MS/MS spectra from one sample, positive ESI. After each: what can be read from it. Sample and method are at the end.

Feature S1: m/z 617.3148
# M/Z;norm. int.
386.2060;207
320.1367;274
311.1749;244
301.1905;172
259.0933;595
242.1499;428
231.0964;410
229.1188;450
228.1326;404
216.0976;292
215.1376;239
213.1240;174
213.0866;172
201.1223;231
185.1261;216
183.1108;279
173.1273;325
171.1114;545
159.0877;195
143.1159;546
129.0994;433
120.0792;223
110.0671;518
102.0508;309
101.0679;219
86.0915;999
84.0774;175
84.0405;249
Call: No confident match or formula. Retention time: 3.5 min.

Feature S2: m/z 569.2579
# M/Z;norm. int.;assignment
534.2218;120;
394.1630;95;
376.1530;137;
371.1582;252;C20H23N2O5+
353.1554;99;
293.1181;92;
287.1342;154;
284.1349;162;
283.1288;804;
270.1091;799;
265.1178;248;
259.1384;97;C10H19N4O4+
252.0937;83;C6H14N5O6+
243.1174;135;
242.1124;999;C10H16N3O4+
237.1252;148;C15H15N3+•
231.0962;92;C9H15N2O5+
226.1146;107;C5H16N5O5+
224.1037;232;
182.0788;532;
165.0512;115;
141.0621;114;
136.0717;157;
129.0982;122;
115.0832;80;
113.0676;320;
102.0514;232;
74.0561;104;
Call: Likely formula C24H36N6O10 ([M+H]+, ion C24H37N6O10+). Confidence 0.95. Retention time: 1.6 min.
Chance of each structure for C24H36N6O10 [M+H]+: CC(O)C(NC(=O)C(CCC(=O)O)NC(=O)C(N)CCCNC(N)=O)C(=O)NC(Cc1ccc(O)cc1)C(=O)O (in silico) (0.21) | other (0.79)

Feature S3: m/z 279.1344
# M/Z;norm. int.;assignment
223.1049;44;
221.0916;47;C11H13N2O3+
200.0710;151;C12H10NO2+
187.1061;41;
182.0621;46;
177.1007;48;
175.0821;163;
167.0889;60;
166.0844;439;
147.1083;44;
137.0785;77;
136.0729;999;
131.0447;45;C4H7N2O3+
130.0643;55;C9H8N+
129.0993;238;
121.0812;55;
120.0774;962;
119.0454;169;C3H7N2O3+
116.0671;468;
110.0672;101;
103.0498;57;C3H7N2O2+
91.0500;143;C2H7N2O2+
88.0345;67;
87.0537;44;
86.0920;72;
84.0754;133;
70.0601;137;
Call: Likely formula C14H18N2O4 ([M+H]+, ion C14H19N2O4+). Likely class: Carboxylic acids and derivatives. Confidence 0.96. Retention time: 1.6 min.

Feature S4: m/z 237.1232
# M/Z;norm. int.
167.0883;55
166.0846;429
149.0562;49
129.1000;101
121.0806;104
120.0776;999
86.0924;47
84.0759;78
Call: C12H16N2O3, seen as [M+H]+. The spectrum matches Ala-phe, CC(N)C(=O)NC(Cc1ccccc1)C(=O)O (MSI level 2). Retention time: 1.5 min.

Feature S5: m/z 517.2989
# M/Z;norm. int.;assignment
341.1836;185;C20H25N2O3+
340.1995;183;C20H26N3O2+
297.1584;210;
287.1375;602;C13H21NO6+•
269.1235;999;
252.0974;187;C11H14N3O4+
245.1873;183;C15H23N3+•
243.1097;178;
241.1326;185;C15H17N2O+
226.1196;180;
214.1163;179;C7H14N6O2+•
201.1204;374;
198.0862;243;C8H12N3O3+
197.1284;188;C10H17N2O2+
186.1216;300;
186.0861;992;C7H12N3O3+
173.1271;408;
169.0594;224;
159.1117;171;C7H15N2O2+
159.0901;190;
158.0909;171;
132.0989;233;
129.0994;574;
110.0672;357;
102.0520;203;
86.0915;576;
84.0765;211;
72.0756;178;
Call: Likely formula C22H40N6O8 ([M+H]+, ion C22H41N6O8+). Likely class: Carboxylic acids and derivatives. Confidence 0.91. Retention time: 3.3 min.

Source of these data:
Organism or sample type: Homo sapiens
Acquired on: maXis
Study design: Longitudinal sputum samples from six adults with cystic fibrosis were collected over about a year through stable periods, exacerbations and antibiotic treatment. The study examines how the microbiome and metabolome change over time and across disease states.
Sample metadata: clinical group: cystic fibrosis; method: Bruker maXis Impact II, C18 reversed-phase LC-MS/MS; material: sputum; extract: ethyl acetate and methanol
Dataset: Longitudinal CF Sputum Samples
Accession: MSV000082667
